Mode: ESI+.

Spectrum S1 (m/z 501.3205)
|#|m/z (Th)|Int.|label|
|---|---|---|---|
|1|55.0544|33|C4H7+|
|2|67.0542|35|C5H7+|
|3|69.0698|30|C5H9+|
|4|79.0541|33|C6H7+|
|5|81.0698|61|C6H9+|
|6|91.0542|32|C7H7+|
|7|93.0698|68|C7H9+|
|8|95.0855|64|C7H11+|
|9|105.0698|49|C8H9+|
|10|107.0854|85|C8H11+|
|11|109.0647|30|C7H9O+|
|12|109.1013|33|C8H13+|
|13|119.0855|47|C9H11+|
|14|121.1011|59|C9H13+|
|15|133.1009|38|C10H13+|
|16|145.1009|31|C11H13+|
|17|159.1166|34|C12H15+|
|18|437.3044|32||
|19|447.2896|34||
|20|465.2994|59||
|21|483.3107|100||
|22|501.3190|69|C30H45O6+ precursor|
Annotation: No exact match. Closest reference: Cucurbitacin IIb, CC(C)(O)CCC(=O)C(C)(O)C1C(O)CC2(C)C3CC=C4C(CC(O)C(O)C4(C)C)C3(C)C(=O)CC12C ([M+H-H2O]+ 503.3367), shifted by -2.0157 (-H2). That gives C30H45O6+. The scaffold is a hypothesis. RT = 5.8 min

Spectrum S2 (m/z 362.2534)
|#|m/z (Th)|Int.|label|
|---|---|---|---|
|1|55.0544|34|C4H7+|
|2|67.0543|45|C5H7+|
|3|69.0699|22|C5H9+|
|4|79.0541|30|C6H7+|
|5|81.0698|51|C6H9+|
|6|83.0853|25|C6H11+|
|7|91.0540|25|C7H7+|
|8|93.0698|45|C7H9+|
|9|95.0855|43|C7H11+|
|10|97.1010|18|C7H13+|
|11|107.0855|33|C8H11+|
|12|109.1011|24|C8H13+|
|13|121.1011|36|C9H13+|
|14|125.0960|21|C8H13O+|
|15|133.1010|22|C10H13+|
|16|135.1165|25|C10H15+|
|17|151.1116|25|C10H15O+|
|18|263.2002|100|C17H27O2+ (CH9NO4 lost)|
|19|281.2107|56|C17H29O3+ (CH7NO3 lost)|
|20|291.1950|43|C18H27O3+ (H9NO3 lost)|
|21|309.2058|36|C18H29O4+ (2 H2O + NH3 lost)|
|22|327.2155|47|C18H31O5+ (H2O + NH3 lost)|
Annotation: C18H36NO6+; most likely C18H32O6 as [M+NH4]+. No structure assigned. RT = 5.8 min.
Structure candidates for C18H32O6 [M+NH4]+, most likely first: 12% 9-hydroxy-10-oxooctadecanedioic acid, O=C(O)CCCCCCCC(=O)C(O)CCCCCCCC(=O)O; 3% delta14-9-PhytoF, CCC(O)C=CC(O)C1CC(O)C(CCCCCCCC(=O)O)O1; 3% delta10-13-PhytoF, CCC1OC(C(O)C=CC(O)CCCCCCCC(=O)O)CC1O; 82% none of these

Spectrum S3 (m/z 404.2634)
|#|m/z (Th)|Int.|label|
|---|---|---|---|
|1|55.0544|20|C4H7+|
|2|67.0543|29|C5H7+|
|3|69.0699|12|C5H9+|
|4|79.0541|23|C6H7+|
|5|81.0698|31|C6H9+|
|6|83.0854|13|C6H11+|
|7|93.0698|22|C7H9+|
|8|95.0855|17|C7H11+|
|9|97.1012|19|C7H13+|
|10|105.0698|13|C8H9+|
|11|107.0854|20|C8H11+|
|12|109.1012|13|C8H13+|
|13|121.1011|17|C9H13+|
|14|125.0959|19|C8H13O+|
|15|153.0909|46|C9H13O2+|
|16|189.1119|36|C9H17O4+|
|17|287.1996|17|C19H27O2+|
|18|305.2104|14|C19H29O3+ (CH9NO4 lost)|
|19|315.1950|17|C20H27O3+ (H11NO4 lost)|
|20|333.2054|47|C20H29O4+ (H9NO3 lost)|
|21|351.2156|100|C20H31O5+ (2 H2O + NH3 lost)|
|22|369.2259|25|C20H33O6+ (H2O + NH3 lost)|
Annotation: C20H38NO7+; most likely C20H34O7 as [M+NH4]+. No structure assigned. RT = 5.6 min

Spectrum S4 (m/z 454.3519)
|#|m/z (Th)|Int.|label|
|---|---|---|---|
|1|55.0544|14|C4H7+|
|2|67.0543|18|C5H7+|
|3|69.0699|13|C5H9+|
|4|71.0855|9|C5H11+|
|5|81.0698|18|C6H9+|
|6|91.0540|13|C7H7+|
|7|93.0699|19|C7H9+|
|8|95.0854|21|C7H11+|
|9|97.0644|7|C6H9O+|
|10|99.0804|11|C6H11O+|
|11|105.0700|11|C8H9+|
|12|107.0487|8|C7H7O+|
|13|107.0853|22|C8H11+|
|14|109.1010|14|C8H13+|
|15|119.0855|9|C9H11+|
|16|121.1011|12|C9H13+|
|17|125.0960|9|C8H13O+|
|18|131.0854|11|C10H11+|
|19|133.1013|14|C10H13+|
|20|147.1164|9|C11H15+|
|21|159.1174|11|C12H15+|
|22|454.3512|100|C26H48NO5+ precursor|
Annotation: Ion formula C26H48NO5+; adduct and structure open. RT = 6.1 min

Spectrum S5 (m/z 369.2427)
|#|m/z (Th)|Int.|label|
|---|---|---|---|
|1|81.0698|10|C6H9+|
|2|83.0490|8|C5H7O+|
|3|93.0698|10|C7H9+|
|4|95.0855|10|C7H11+|
|5|97.0647|13|C6H9O+|
|6|105.0698|19|C8H9+|
|7|107.0855|11|C8H11+|
|8|119.0855|9|C9H11+|
|9|131.0853|11|C10H11+|
|10|145.1010|9|C11H13+|
|11|155.0853|15|C12H11+|
|12|157.1012|8|C12H13+|
|13|169.1010|9|C13H13+|
|14|173.0960|21|C12H13O+|
|15|183.1169|10|C14H15+|
|16|197.1322|15|C15H17+|
|17|209.1326|8|C16H17+|
|18|233.1532|17||
|19|311.1999|9|C21H27O2+ (C3H6O lost)|
|20|333.2198|11|C24H29O+ (2 H2O lost)|
|21|351.2311|15|C24H31O2+ (H2O lost)|
|22|369.2416|100|C24H33O3+ precursor|
Annotation: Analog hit: Canrenoic acid | CC12CCC(=O)C=C1C=CC1C2CCC2(C)C1CCC2(O)CCC(=O)O | [M+H-H2O]+ | delta +28.0313 | +C2H4. That gives C24H33O3+. The scaffold is a hypothesis. RT = 6.1 min

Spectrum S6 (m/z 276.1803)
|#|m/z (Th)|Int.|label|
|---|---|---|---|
|1|55.0180|10||
|2|67.0542|14||
|3|79.0541|7|C6H7+|
|4|81.0697|11||
|5|83.0490|19|C5H7O+|
|6|93.0698|11|C7H9+|
|7|97.0647|6|C6H9O+|
|8|107.0855|8|C8H11+|
|9|109.1011|10|C8H13+|
|10|111.0440|56|C6H7O2+|
|11|111.0803|14|C7H11O+|
|12|121.1011|8|C9H13+|
|13|135.1166|17|C10H15+|
|14|145.1012|10|C11H13+|
|15|153.1272|24|C10H17O+|
|16|163.1115|34|C11H15O+|
|17|173.0960|7|C12H13O+|
|18|181.1221|43|C11H17O2+ (C2H9NO3 lost)|
|19|191.1065|39|C12H15O2+ (CH11NO3 lost)|
|20|209.1169|20|C12H17O3+ (CH9NO2 lost)|
|21|227.1274|100|C12H19O4+ (CH7NO lost)|
|22|241.1429|62|C13H21O4+ (H2O + NH3 lost)|
Annotation: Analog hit: 4-Oxododecanedioic acid | O=C(O)CCCCCCCC(=O)CCC(=O)O | [M+NH4]+ | delta +14.0157 | +CH2. Likely C13H22O5, observed as [M+NH4]+. Most simply one more CH2 (methylated form or homolog), position undetermined. The scaffold is a hypothesis. RT = 5.5 min

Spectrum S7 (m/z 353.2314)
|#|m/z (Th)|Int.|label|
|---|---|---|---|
|1|55.0544|33|C4H7+|
|2|67.0542|44|C5H7+|
|3|71.0858|24||
|4|79.0542|38|C6H7+|
|5|81.0698|54|C6H9+|
|6|91.0540|41|C7H7+|
|7|93.0698|35|C7H9+|
|8|95.0491|20|C6H7O+|
|9|95.0856|34|C7H11+|
|10|105.0698|33|C8H9+|
|11|107.0854|22|C8H11+|
|12|109.1007|23|C8H13+|
|13|117.0696|22|C9H9+|
|14|119.0854|31|C9H11+|
|15|131.0856|33|C10H11+|
|16|143.0855|22||
|17|145.1011|20|C11H13+|
|18|157.1008|19||
|19|299.1998|42|C20H27O2+ (3 H2O lost)|
|20|317.2103|100|C20H29O3+ (2 H2O lost)|
|21|335.2207|28|C20H31O4+ (H2O lost)|
|22|353.2289|67|C20H33O5+ precursor|
Annotation: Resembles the [M+H-H2O]+ spectrum of FA 18:2;O3 (m/z 311.2217); the precursor differs by +C2H2O. That gives C20H33O5+. The link is tentative. RT = 5.9 min

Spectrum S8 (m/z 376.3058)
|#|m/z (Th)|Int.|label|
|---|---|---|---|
|1|55.0545|32|C4H7+|
|2|67.0542|50|C5H7+|
|3|69.0698|26|C5H9+|
|4|71.0855|29|C5H11+|
|5|79.0542|37|C6H7+|
|6|81.0697|58|C6H9+|
|7|83.0854|23|C6H11+|
|8|93.0698|39|C7H9+|
|9|95.0854|60|C7H11+|
|10|97.1012|25|C7H13+|
|11|99.0804|30|C6H11O+|
|12|107.0853|33|C8H11+|
|13|109.1011|49|C8H13+|
|14|119.0853|26|C9H11+|
|15|121.1008|27|C9H13+|
|16|133.1009|21|C10H13+|
|17|155.1066|70|C9H15O2+|
|18|167.1065|27|C10H15O2+|
|19|277.2158|40|C18H29O2+ (C2H13NO3 lost)|
|20|295.2262|100|C18H31O3+ (C2H11NO2 lost)|
|21|313.2361|36|C18H33O4+ (C2H9NO lost)|
|22|323.2212|29||
Annotation: C20H42NO5+; most likely C20H38O5 as [M+NH4]+. No structure assigned. Class: Fatty Acyls. RT = 6.0 min

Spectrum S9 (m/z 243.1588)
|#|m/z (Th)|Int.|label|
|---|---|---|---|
|1|55.0181|4|C3H3O+|
|2|67.0542|11|C5H7+|
|3|69.0699|7|C5H9+|
|4|79.0541|7|C6H7+|
|5|81.0698|29|C6H9+|
|6|91.0541|16|C7H7+|
|7|93.0698|6|C7H9+|
|8|95.0854|6|C7H11+|
|9|97.0647|8|C6H9O+|
|10|105.0698|19|C8H9+|
|11|107.0855|6|C8H11+|
|12|109.0647|6|C7H9O+|
|13|119.0855|16|C9H11+|
|14|121.1011|11|C9H13+|
|15|123.1167|15|C9H15+|
|16|133.1011|6|C10H13+|
|17|147.1167|55|C11H15+ (C2H8O4 lost)|
|18|157.1010|14|C12H13+ (CH10O4 lost)|
|19|165.1272|22|C11H17O+ (C2H6O3 lost)|
|20|175.1115|17|C12H15O+ (CH8O3 lost)|
|21|193.1220|11|C12H17O2+ (CH6O2 lost)|
|22|229.1431|100|C12H21O4+ (CH2 lost)|
Annotation: Ion formula C13H23O4+; adduct and structure open. RT = 6.1 min

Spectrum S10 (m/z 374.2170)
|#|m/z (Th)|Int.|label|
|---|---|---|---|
|1|55.0180|9|C3H3O+|
|2|55.0545|47|C4H7+|
|3|67.0542|24|C5H7+|
|4|69.0698|13|C5H9+|
|5|79.0541|23|C6H7+|
|6|81.0698|27|C6H9+|
|7|83.0854|30|C6H11+|
|8|91.0542|9|C7H7+|
|9|93.0697|16|C7H9+|
|10|95.0855|16|C7H11+|
|11|97.0648|15|C6H9O+|
|12|97.1011|57|C7H13+|
|13|105.0696|11|C8H9+|
|14|107.0855|24|C8H11+|
|15|123.0803|10|C8H11O+|
|16|125.0960|67|C8H13O+|
|17|133.1010|8|C10H13+|
|18|135.0804|9|C9H11O+|
|19|153.0909|10|C9H13O2+|
|20|171.1012|12|C9H15O3+|
|21|189.1119|100|C9H17O4+|
|22|339.1802|12|C18H27O6+ (H2O + NH3 lost)|
Annotation: Ion formula C18H32NO7+; adduct and structure open. RT = 5.8 min

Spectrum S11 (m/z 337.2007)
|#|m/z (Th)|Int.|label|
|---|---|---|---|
|1|55.0545|21|C4H7+|
|2|67.0543|22|C5H7+|
|3|69.0699|13|C5H9+|
|4|79.0541|13|C6H7+|
|5|81.0698|23|C6H9+|
|6|91.0540|15|C7H7+|
|7|93.0697|21|C7H9+|
|8|95.0854|27|C7H11+|
|9|107.0856|17|C8H11+|
|10|109.1011|16|C8H13+|
|11|119.0853|14|C9H11+|
|12|121.1010|15|C9H13+|
|13|137.0958|13|C9H13O+|
|14|149.0964|17|C10H13O+|
|15|165.0908|100|C10H13O2+|
|16|177.0905|11|C11H13O2+|
|17|203.1065|33|C13H15O2+|
|18|283.1693|20|C19H23O2+ (3 H2O lost)|
|19|301.1793|42|C19H25O3+ (2 H2O lost)|
|20|301.2149|16||
|21|319.1893|34|C19H27O4+ (H2O lost)|
|22|319.2274|17||
Annotation: Ion formula C19H29O5+; adduct and structure open. RT = 6.1 min

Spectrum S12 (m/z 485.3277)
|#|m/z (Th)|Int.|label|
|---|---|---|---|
|1|55.0545|45|C4H7+|
|2|67.0543|55|C5H7+|
|3|69.0698|41|C5H9+|
|4|79.0542|41|C6H7+|
|5|81.0698|85|C6H9+|
|6|91.0541|42|C7H7+|
|7|93.0697|81|C7H9+|
|8|95.0854|84|C7H11+|
|9|105.0699|48|C8H9+|
|10|107.0855|100|C8H11+|
|11|109.0647|33|C7H9O+|
|12|109.1011|58|C8H13+|
|13|119.0855|38|C9H11+|
|14|121.1009|47|C9H13+|
|15|131.0852|35|C10H11+|
|16|145.1010|34|C11H13+|
|17|159.1166|33|C12H15+|
|18|173.1324|35|C13H17+|
|19|327.2320|48|C22H31O2+|
|20|449.3049|46|C30H41O3+ (2 H2O lost)|
|21|467.3144|76|C30H43O4+ (H2O lost)|
|22|485.3250|100|C30H45O5+ precursor|
Annotation: Ion formula C30H45O5+; adduct and structure open. RT = 6.0 min

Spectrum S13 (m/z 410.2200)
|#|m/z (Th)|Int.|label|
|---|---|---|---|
|1|55.0545|58|C4H7+|
|2|67.0542|100|C5H7+|
|3|69.0698|42|C5H9+|
|4|79.0541|61|C6H7+|
|5|81.0697|100|C6H9+|
|6|83.0853|42|C6H11+|
|7|91.0542|50|C7H7+|
|8|93.0698|78|C7H9+|
|9|95.0853|74|C7H11+|
|10|105.0699|56|C8H9+|
|11|107.0852|52|C8H11+|
|12|109.1012|58|C8H13+|
|13|133.1006|53|C10H13+|
|14|151.1116|68|C10H15O+|
|15|275.1995|43||
|16|277.2161|82||
|17|279.0883|54|C11H19O6S+|
|18|293.2110|96||
|19|295.2269|50||
|20|356.2639|44||
|21|357.1710|46||
|22|375.1805|41||
Annotation: Ion formula C18H36NO7S+; adduct and structure open. RT = 5.6 min

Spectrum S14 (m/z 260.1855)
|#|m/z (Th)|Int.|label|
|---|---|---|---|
|1|67.0543|6|C5H7+|
|2|69.0698|3||
|3|79.0540|3||
|4|81.0698|17|C6H9+|
|5|91.0542|6|C7H7+|
|6|93.0698|3||
|7|97.0647|5|C6H9O+|
|8|105.0698|10|C8H9+|
|9|107.0853|3||
|10|109.0647|3||
|11|119.0854|9|C9H11+|
|12|121.1011|7|C9H13+|
|13|123.1167|10|C9H15+|
|14|133.1008|3||
|15|147.1166|39|C11H15+|
|16|157.1011|9|C12H13+|
|17|165.1273|16|C11H17O+ (C2H9NO3 lost)|
|18|175.1116|9|C12H15O+ (CH11NO3 lost)|
|19|193.1220|7|C12H17O2+ (CH9NO2 lost)|
|20|211.1325|3||
|21|229.1431|100|C12H21O4+ (CH5N lost)|
|22|243.1589|17|C13H23O4+ (NH3 lost)|
Annotation: Ion formula C13H26NO4+; adduct and structure open. RT = 6.1 min

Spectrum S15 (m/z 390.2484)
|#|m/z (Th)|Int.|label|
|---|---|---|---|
|1|55.0544|38|C4H7+|
|2|67.0542|48|C5H7+|
|3|71.0854|52|C5H11+|
|4|79.0541|52|C6H7+|
|5|81.0698|61|C6H9+|
|6|93.0697|41|C7H9+|
|7|95.0854|59|C7H11+|
|8|97.0648|41|C6H9O+|
|9|99.0439|53|C5H7O2+|
|10|99.0804|41|C6H11O+|
|11|101.0596|100|C5H9O2+|
|12|105.0697|36|C8H9+|
|13|179.1064|36|C11H15O2+|
|14|193.1586|55|C13H21O+|
|15|203.1068|49|C13H15O2+|
|16|221.1175|64||
|17|221.1525|44||
|18|239.1275|41||
|19|239.1631|50|C14H23O3+|
|20|319.1896|49|C19H27O4+ (H9NO3 lost)|
|21|337.2001|54|C19H29O5+ (2 H2O + NH3 lost)|
|22|355.2101|53|C19H31O6+ (H2O + NH3 lost)|
Annotation: C19H36NO7+; most likely C19H32O7 as [M+NH4]+. No structure assigned. RT = 5.8 min

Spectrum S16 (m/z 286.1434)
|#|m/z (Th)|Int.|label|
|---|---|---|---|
|1|81.0698|1|C6H9+|
|2|93.0698|1|C7H9+|
|3|107.0489|2|C7H7O+|
|4|120.0806|6|C8H10N+|
|5|133.0883|2||
|6|134.0963|6|C9H12N+|
|7|135.1038|2||
|8|161.0836|2||
|9|193.1089|2||
|10|194.0963|2|C14H12N+ (C3H8O3 lost)|
|11|196.1120|6|C14H14N+ (C3H6O3 lost)|
|12|197.0833|4|C13H11NO+•|
|13|198.0901|3|C13H12NO+ (C4H8O2 lost)|
|14|199.0987|3|C13H13NO+•|
|15|211.0984|2||
|16|212.1067|19|C14H14NO+ (C3H6O2 lost)|
|17|213.1145|3|C14H15NO+•|
|18|226.1221|4|C15H16NO+ (C2H4O2 lost)|
|19|236.1073|2|C16H14NO+ (CH6O2 lost)|
|20|254.1171|19|C16H16NO2+ (CH4O lost)|
|21|271.1186|2||
|22|286.1433|100|C17H20NO3+ precursor|
Annotation: Ion formula C17H20NO3+; adduct and structure open. RT = 6.2 min

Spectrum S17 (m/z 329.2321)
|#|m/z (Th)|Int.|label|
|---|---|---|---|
|1|55.0544|56|C4H7+|
|2|67.0542|57|C5H7+|
|3|69.0698|37|C5H9+|
|4|71.0854|30|C5H11+|
|5|79.0541|36|C6H7+|
|6|81.0334|31||
|7|81.0698|63|C6H9+|
|8|83.0490|29|C5H7O+|
|9|83.0855|36|C6H11+|
|10|91.0541|30|C7H7+|
|11|93.0697|36|C7H9+|
|12|95.0854|48|C7H11+|
|13|97.1011|33|C7H13+|
|14|99.0803|29|C6H11O+|
|15|107.0855|31|C8H11+|
|16|109.1011|30|C8H13+|
|17|139.1117|26|C9H15O+|
|18|157.1219|35||
|19|193.1221|32||
|20|211.1325|67||
|21|275.2000|39|C18H27O2+ (3 H2O lost)|
|22|293.2106|100|C18H29O3+ (2 H2O lost)|
Annotation: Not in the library, but it fragments like FA 18:2;O offset by +31.9898 = +O2. Ion C18H33O5+, neutral C18H32O5. The link is tentative. RT = 5.8 min

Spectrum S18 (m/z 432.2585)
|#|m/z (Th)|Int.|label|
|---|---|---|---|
|1|55.0543|13|C4H7+|
|2|67.0542|29|C5H7+|
|3|79.0540|21|C6H7+|
|4|81.0334|18|C5H5O+|
|5|81.0697|29|C6H9+|
|6|91.0542|17|C7H7+|
|7|93.0698|23|C7H9+|
|8|95.0855|19|C7H11+|
|9|97.0645|13|C6H9O+|
|10|107.0490|23|C7H7O+|
|11|107.0853|19|C8H11+|
|12|119.0855|12|C9H11+|
|13|121.1009|23|C9H13+|
|14|125.0957|12|C8H13O+|
|15|135.1170|19|C10H15+|
|16|145.1010|17|C11H13+|
|17|163.1114|26|C11H15O+|
|18|173.0960|20|C12H13O+|
|19|189.1116|18|C9H17O4+|
|20|191.1062|18|C12H15O2+|
|21|209.1169|55|C12H17O3+|
|22|227.1274|100|C12H19O4+|
Annotation: C21H38NO8+; most likely C21H34O8 as [M+NH4]+. No structure assigned. RT = 5.8 min

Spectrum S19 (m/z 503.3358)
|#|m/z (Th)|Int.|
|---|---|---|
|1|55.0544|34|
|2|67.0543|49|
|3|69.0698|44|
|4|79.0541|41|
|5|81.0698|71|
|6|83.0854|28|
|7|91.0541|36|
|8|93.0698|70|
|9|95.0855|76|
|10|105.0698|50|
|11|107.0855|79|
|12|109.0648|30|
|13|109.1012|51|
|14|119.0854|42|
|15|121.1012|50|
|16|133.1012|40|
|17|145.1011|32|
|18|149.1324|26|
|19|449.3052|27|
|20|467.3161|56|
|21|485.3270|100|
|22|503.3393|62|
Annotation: No annotation. RT = 5.9 min

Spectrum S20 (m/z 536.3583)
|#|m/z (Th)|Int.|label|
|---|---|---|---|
|1|55.0544|42|C4H7+|
|2|67.0542|42|C5H7+|
|3|69.0698|42|C5H9+|
|4|79.0542|34|C6H7+|
|5|81.0698|87|C6H9+|
|6|93.0698|63|C7H9+|
|7|95.0854|71|C7H11+|
|8|105.0698|54|C8H9+|
|9|107.0854|100|C8H11+|
|10|109.1011|36|C8H13+|
|11|119.0855|50|C9H11+|
|12|121.1010|49|C9H13+|
|13|123.1168|28|C9H15+|
|14|131.0854|26|C10H11+|
|15|133.1009|36|C10H13+|
|16|145.1008|31|C11H13+|
|17|147.1167|26|C11H15+|
|18|157.1008|33|C12H13+|
|19|159.1163|29|C12H15+|
|20|465.2998|63|C30H41O4+ (H9NO3 lost)|
|21|483.3107|85|C30H43O5+ (2 H2O + NH3 lost)|
|22|501.3183|55||
Annotation: C30H50NO7+; most likely C30H46O7 as [M+NH4]+. No structure assigned. RT = 6.1 min

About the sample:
Organism or sample type: Mus musculus
Acquired on: Q Exactive
Dataset: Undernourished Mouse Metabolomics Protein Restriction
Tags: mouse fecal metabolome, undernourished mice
